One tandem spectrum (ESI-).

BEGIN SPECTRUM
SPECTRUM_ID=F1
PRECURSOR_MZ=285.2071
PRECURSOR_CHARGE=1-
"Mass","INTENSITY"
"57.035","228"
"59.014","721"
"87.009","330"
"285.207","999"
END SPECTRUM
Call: Ion formula C16H29O4-; adduct and structure open. Estimated probability 0.99. Retention time: 12.1 min. Collision energy 30.
Annotated peaks: m/z 285.207 C16H29O4- (precursor); m/z 87.009 C3H3O3-; m/z 59.014 C2H3O2-; m/z 57.035 C3H5O-

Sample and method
Organism or sample type: Caenorhabditis elegans
Acquired on: Thermo Orbitrap ID-X Tribrid
Preparation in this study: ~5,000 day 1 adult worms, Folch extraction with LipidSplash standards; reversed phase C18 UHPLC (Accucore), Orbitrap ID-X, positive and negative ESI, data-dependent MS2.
Medium: NGM plates with OP50, 51 mM NaCl
Time: day 1 adult
Method: negative mode lipidomics, C18
Material: whole worms (day 1 adults)
Genotype: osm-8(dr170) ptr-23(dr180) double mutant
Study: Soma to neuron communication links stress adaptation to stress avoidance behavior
